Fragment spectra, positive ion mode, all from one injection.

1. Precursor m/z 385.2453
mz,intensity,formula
86.0966,106,C5H12N+
127.0867,243,
155.0817,235,
169.1337,59,C9H17N2O+
171.1130,26,
215.1395,999,C10H19N2O3+
226.1552,20,
254.1503,21,
272.1606,268,C12H22N3O4+
385.2450,41,C18H33N4O5+ (precursor)
Annotation: Likely formula C18H32N4O5 ([M+H]+, ion C18H33N4O5+). Likely class: Polypeptides. Observed at 116 s.
Candidates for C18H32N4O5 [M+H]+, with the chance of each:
CCC(C)C(N)C(=O)NCC(=O)N1CCCC1C(=O)NC(C(=O)O)C(C)C (in silico) (0.11)
CC(C)CC(N)C(=O)NCC(=O)N1CCCC1C(=O)NC(C(=O)O)C(C)C (in silico) (0.11)
none of these (0.78)

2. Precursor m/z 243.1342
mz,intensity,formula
84.0446,687,C4H6NO+
86.0965,999,C5H12N+
129.0659,88,C5H9N2O2+
132.1019,742,C6H14NO2+
141.0658,82,C6H9N2O2+
197.1285,663,C10H17N2O2+ loss of CH2O2
225.1237,33,
243.1340,151,C11H19N2O4+ (precursor)
Annotation: Likely formula C11H18N2O4 ([M+H]+, ion C11H19N2O4+). Likely class: Carboxylic acids and derivatives. Observed at 116 s.
Candidates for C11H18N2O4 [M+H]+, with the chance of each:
3-(5-butan-2-yl-3,6-dioxopiperazin-2-yl)propanoic acid, CCC(C)C1NC(=O)C(CCC(=O)O)NC1=O (0.07)
PyroglutamylIsoleucine, CCC(C)C(NC(=O)C1CCC(=O)N1)C(=O)O (0.06)
Pyroglutamylleucine, CC(C)CC(NC(=O)C1CCC(=O)N1)C(=O)O (0.05)
none of these (0.82)

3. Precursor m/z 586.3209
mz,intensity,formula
86.0602,196,C4H8NO+
143.0816,169,C6H11N2O2+
143.1180,97,C7H15N2O+
171.0766,999,C7H11N2O3+
171.1125,68,C8H15N2O2+
188.1031,141,C7H14N3O3+
242.1501,197,C11H20N3O3+
270.1449,516,C12H20N3O4+
313.1867,85,
341.1824,213,
412.2561,117,
416.2143,477,C17H30N5O7+
440.2505,134,C20H34N5O6+
483.2931,54,C22H39N6O6+
Annotation: Likely formula C25H43N7O9 ([M+H]+, ion C25H44N7O9+). Observed at 116 s.

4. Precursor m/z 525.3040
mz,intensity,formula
127.0866,883,
155.0816,999,
169.1336,139,C9H17N2O+
208.1440,37,
212.1034,67,C9H14N3O3+
215.1394,829,C10H19N2O3+
226.1552,86,C11H20N3O2+
236.1396,169,C12H18N3O2+
254.1501,146,C12H20N3O3+
272.1604,508,C12H22N3O4+
283.1766,81,
311.1711,135,C14H23N4O4+
507.2924,42,C24H39N6O6+ loss of H2O
525.3033,501,C24H41N6O7+ (precursor)
Annotation: Likely formula C24H40N6O7 ([M+H]+, ion C24H41N6O7+). Likely class: Polypeptides. Observed at 117 s.
Candidates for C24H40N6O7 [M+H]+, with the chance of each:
CC(C)C(NC(=O)C1CCCN1C(=O)CNC(=O)C(NC(=O)C1CCCN1C(=O)CN)C(C)C)C(=O)O (in silico) (0.21)
none of these (0.79)

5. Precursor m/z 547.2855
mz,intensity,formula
195.0741,14,
248.1373,35,C11H19N3NaO2+
276.1312,11,
294.1425,23,
305.1576,26,
333.1538,14,
351.1642,135,
447.2337,18,
448.2170,544,C19H31N5NaO6+ loss of C5H9NO
547.2855,999,C24H40N6NaO7+ (precursor)
Annotation: Likely formula C24H40N6O7 ([M+Na]+, ion C24H40N6NaO7+). Likely class: Polypeptides. Observed at 117 s.

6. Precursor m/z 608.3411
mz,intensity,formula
127.0866,265,
155.0816,785,
183.1493,615,C10H19N2O+
187.1078,200,C8H15N2O3+
240.1707,116,C12H22N3O2+
244.1293,192,C10H18N3O4+
252.1344,165,C12H18N3O3+
268.1657,81,C13H22N3O3+
337.2234,349,
365.2187,155,
394.2451,164,
422.2400,254,C20H32N5O5+
454.2662,127,C21H36N5O6+
608.3408,999,C28H46N7O8+ (precursor)
Annotation: Likely formula C28H45N7O8 ([M+H]+, ion C28H46N7O8+). Likely class: Polypeptides. Observed at 118 s.

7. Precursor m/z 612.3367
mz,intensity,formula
127.0866,364,
155.0816,414,
171.1129,225,C8H15N2O2+
181.0972,258,C9H13N2O2+
199.1078,135,C9H15N2O3+
229.1548,999,C11H21N2O3+
238.1187,330,C11H16N3O3+
256.1292,157,C11H18N3O4+
286.1760,292,C13H24N3O4+
309.1555,117,
366.1774,277,
384.1880,281,C16H26N5O6+
484.2766,313,C22H38N5O7+
612.3356,493,C27H46N7O9+ (precursor)
Annotation: Likely formula C27H45N7O9 ([M+H]+, ion C27H46N7O9+). Likely class: Polypeptides. Observed at 119 s.

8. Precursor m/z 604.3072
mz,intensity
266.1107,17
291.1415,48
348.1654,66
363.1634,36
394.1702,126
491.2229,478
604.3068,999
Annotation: Likely formula C26H43N7O8 ([M+Na]+, ion C26H43N7NaO8+). Likely class: Polypeptides. Observed at 120 s.

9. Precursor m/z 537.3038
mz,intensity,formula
127.0867,999,
155.0816,703,
206.1292,29,
212.1033,76,C9H14N3O3+
229.1549,527,C11H21N2O3+
234.1239,95,C12H16N3O2+
252.1344,129,C12H18N3O3+
286.1760,77,C13H24N3O4+
309.1556,205,C14H21N4O4+
383.2293,250,C18H31N4O5+
406.2088,29,
480.2819,94,C23H38N5O6+ loss of C2H3NO
519.2936,58,C25H39N6O6+ loss of H2O
537.3035,493,C25H41N6O7+ (precursor)
Annotation: Likely formula C25H40N6O7 ([M+H]+, ion C25H41N6O7+). Likely class: Polypeptides. Observed at 121 s.
Candidates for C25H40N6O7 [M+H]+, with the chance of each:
CCC(C)C(NC(=O)C1CCCN1C(=O)CNC(=O)C1CCCN1C(=O)C1CCCN1C(=O)CN)C(=O)O (in silico) (0.09)
CC(C)CC(NC(=O)C1CCCN1C(=O)CNC(=O)C1CCCN1C(=O)C1CCCN1C(=O)CN)C(=O)O (in silico) (0.03)
none of these (0.88)

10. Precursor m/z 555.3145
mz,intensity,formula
86.0602,98,C4H8NO+
127.0867,72,
143.0816,78,C6H11N2O2+
143.1180,54,C7H15N2O+
155.0816,111,
169.1337,57,C9H17N2O+
171.0766,173,C7H11N2O3+
215.1394,999,C10H19N2O3+
268.1292,41,C12H18N3O4+
272.1605,129,C12H22N3O4+
286.1398,35,
339.2033,55,
367.1974,31,
385.2086,846,C17H29N4O6+
Annotation: Likely formula C25H42N6O8 ([M+H]+, ion C25H43N6O8+). Observed at 122 s.

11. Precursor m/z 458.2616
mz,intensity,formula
86.0602,485,C4H8NO+
86.0966,59,C5H12N+
129.1025,29,
143.0816,152,C6H11N2O2+
143.1180,97,C7H15N2O+
171.0766,338,C7H11N2O3+
175.1078,67,C7H15N2O3+
189.0871,25,
270.1447,23,
288.1553,999,C12H22N3O5+
Annotation: Likely formula C20H35N5O7 ([M+H]+, ion C20H36N5O7+). Likely class: Carboxylic acids and derivatives. Observed at 125 s.

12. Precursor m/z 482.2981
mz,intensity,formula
86.0966,102,C5H12N+
127.0867,644,
155.0816,854,
181.0972,70,C9H13N2O2+
183.1494,981,C10H19N2O+
211.1443,201,C11H19N2O2+
215.1394,823,C10H19N2O3+
254.1508,66,C12H20N3O3+
255.1335,65,C12H19N2O4+
268.1657,224,C13H22N3O3+
272.1606,999,C12H22N3O4+
385.2449,66,C18H33N4O5+ loss of C5H7NO
395.2296,238,C19H31N4O5+ loss of C4H9NO
482.2979,821,C23H40N5O6+ (precursor)
Annotation: Likely formula C23H39N5O6 ([M+H]+, ion C23H40N5O6+). Likely class: Polypeptides. Observed at 128 s.
Candidates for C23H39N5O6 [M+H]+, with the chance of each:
CC(C)CC(NC(=O)C1CCCN1)C(=O)NCC(=O)N1CCCC1C(=O)NC(C(=O)O)C(C)C (in silico) (0.09)
CCC(C)C(NC(=O)C1CCCN1)C(=O)NCC(=O)N1CCCC1C(=O)NC(C(=O)O)C(C)C (in silico) (0.07)
none of these (0.84)

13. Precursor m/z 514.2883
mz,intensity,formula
86.0966,94,C5H12N+
127.0867,500,
155.0817,493,
169.1338,87,C9H17N2O+
173.0927,58,C7H13N2O3+
197.1286,123,C10H17N2O2+
215.1395,999,C10H19N2O3+
225.1236,125,C11H17N2O3+
226.1554,83,C11H20N3O2+
254.1497,52,C12H20N3O3+
255.1339,55,C12H19N2O4+
272.1606,567,C12H22N3O4+
450.2734,91,C22H36N5O5+ loss of CH2O2 + H2O
496.2770,39,
Annotation: Likely formula C23H39N5O8 ([M+H]+, ion C23H40N5O8+). Likely class: Polypeptides. Observed at 128 s.
Candidates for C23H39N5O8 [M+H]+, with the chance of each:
CC(C)CC(NC(=O)C(N)CCC(=O)O)C(=O)NCC(=O)N1CCCC1C(=O)NC(C(=O)O)C(C)C (in silico) (0.11)
CCC(C)C(NC(=O)C(N)CCC(=O)O)C(=O)NCC(=O)N1CCCC1C(=O)NC(C(=O)O)C(C)C (in silico) (0.03)
none of these (0.86)

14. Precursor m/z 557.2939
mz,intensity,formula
86.0967,51,C5H12N+
127.0867,101,
129.1022,50,C6H13N2O+
132.1020,79,C6H14NO2+
155.0817,284,
198.1237,51,C9H16N3O2+
201.1235,31,
247.1285,77,C10H19N2O5+
270.1085,464,C11H16N3O5+
288.1188,85,C11H18N3O6+
304.1498,39,
355.1980,43,
383.1934,23,
401.2035,999,C17H29N4O7+
Annotation: Likely formula C24H40N6O9 ([M+H]+, ion C24H41N6O9+). Likely class: Carboxylic acids and derivatives. Observed at 129 s.

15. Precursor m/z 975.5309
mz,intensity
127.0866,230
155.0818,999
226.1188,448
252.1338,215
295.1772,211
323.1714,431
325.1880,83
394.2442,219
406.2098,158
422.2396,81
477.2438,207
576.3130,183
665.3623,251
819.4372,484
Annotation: Not annotated. Observed at 132 s.

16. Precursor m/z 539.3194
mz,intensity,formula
86.0966,180,C5H12N+
127.0867,976,
155.0816,999,
183.1493,142,C10H19N2O+
212.1033,69,C9H14N3O3+
215.1394,823,C10H19N2O3+
222.1606,55,C12H20N3O+
240.1704,60,C12H22N3O2+
250.1552,168,C13H20N3O2+
268.1655,119,C13H22N3O3+
272.1605,488,C12H22N3O4+
297.1919,83,
325.1870,156,C15H25N4O4+
539.3191,552,C25H43N6O7+ (precursor)
Annotation: Likely formula C25H42N6O7 ([M+H]+, ion C25H43N6O7+). Likely class: Polypeptides. Observed at 133 s.
Candidates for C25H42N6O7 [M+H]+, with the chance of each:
CCC(C)C(NC(=O)C1CCCN1C(=O)CN)C(=O)NCC(=O)N1CCCC1C(=O)NC(C(=O)O)C(C)C (0.25)
CC(C)CC(NC(=O)C1CCCN1C(=O)CN)C(=O)NCC(=O)N1CCCC1C(=O)NC(C(=O)O)C(C)C (in silico) (0.06)
none of these (0.69)

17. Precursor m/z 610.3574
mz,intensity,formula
127.0867,303,
155.0817,414,
183.1494,999,C10H19N2O+
215.1394,607,C10H19N2O3+
226.1189,328,C10H16N3O3+
240.1709,106,C12H22N3O2+
268.1659,85,C13H22N3O3+
272.1606,281,C12H22N3O4+
311.2076,375,
339.2033,154,
368.2299,239,
396.2245,321,C18H30N5O5+
482.2975,190,C23H40N5O6+
610.3564,274,C28H48N7O8+ (precursor)
Annotation: Likely formula C28H47N7O8 ([M+H]+, ion C28H48N7O8+). Likely class: Polypeptides. Observed at 134 s.

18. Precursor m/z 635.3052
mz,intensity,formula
86.0602,539,C4H8NO+
102.0550,99,C4H8NO2+
120.0809,152,C8H10N+
143.0817,366,C6H11N2O2+
143.1179,89,C7H15N2O+
166.0864,178,C9H12NO2+
171.0766,795,C7H11N2O3+
187.0714,130,C7H11N2O4+
231.1129,105,C13H15N2O2+
272.1242,112,C11H18N3O5+
277.1183,303,C14H17N2O4+
300.1188,637,C12H18N3O6+
318.1296,164,
465.1985,999,C21H29N4O8+
Annotation: Likely formula C29H42N6O10 ([M+H]+, ion C29H43N6O10+). Likely class: Carboxylic acids and derivatives. Observed at 138 s.
Candidates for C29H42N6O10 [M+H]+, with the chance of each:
CCC(C)C(NC(=O)CN)C(=O)N1CC(O)CC1C(=O)NCC(=O)NC(CCC(=O)O)C(=O)NC(Cc1ccccc1)C(=O)O (in silico) (0.13)
CC(C)CC(NC(=O)CN)C(=O)N1CC(O)CC1C(=O)NCC(=O)NC(CCC(=O)O)C(=O)NC(Cc1ccccc1)C(=O)O (in silico) (0.06)
none of these (0.81)

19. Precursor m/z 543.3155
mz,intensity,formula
86.0602,322,C4H8NO+
86.0966,420,C5H12N+
143.0817,255,C6H11N2O2+
143.1180,177,C7H15N2O+
171.0766,999,C7H11N2O3+
171.1130,119,C8H15N2O2+
188.1032,93,C7H14N3O3+
203.1392,168,C9H19N2O3+
256.1657,96,C12H22N3O3+
284.1605,384,C13H22N3O4+
341.1828,62,C15H25N4O5+
373.2087,798,C16H29N4O6+
426.2715,108,C20H36N5O5+
454.2676,91,C21H36N5O6+ loss of C3H7NO2
Annotation: Likely formula C24H42N6O8 ([M+H]+, ion C24H43N6O8+). Likely class: Carboxylic acids and derivatives. Observed at 138 s.

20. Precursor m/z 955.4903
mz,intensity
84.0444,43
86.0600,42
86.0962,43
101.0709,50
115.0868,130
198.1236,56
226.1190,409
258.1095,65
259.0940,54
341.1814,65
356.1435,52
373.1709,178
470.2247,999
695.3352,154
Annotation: Unassigned. Observed at 140 s.

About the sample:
Organism: Bacillus
MS platform: Q Exactive
Preparation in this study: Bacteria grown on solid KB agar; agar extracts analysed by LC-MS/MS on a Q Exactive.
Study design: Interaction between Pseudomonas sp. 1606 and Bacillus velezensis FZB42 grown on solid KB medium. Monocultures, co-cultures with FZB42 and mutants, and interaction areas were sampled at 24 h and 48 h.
Strain: FZB42
Time: 24 h
Study: Pseud Bac interaction
Accession: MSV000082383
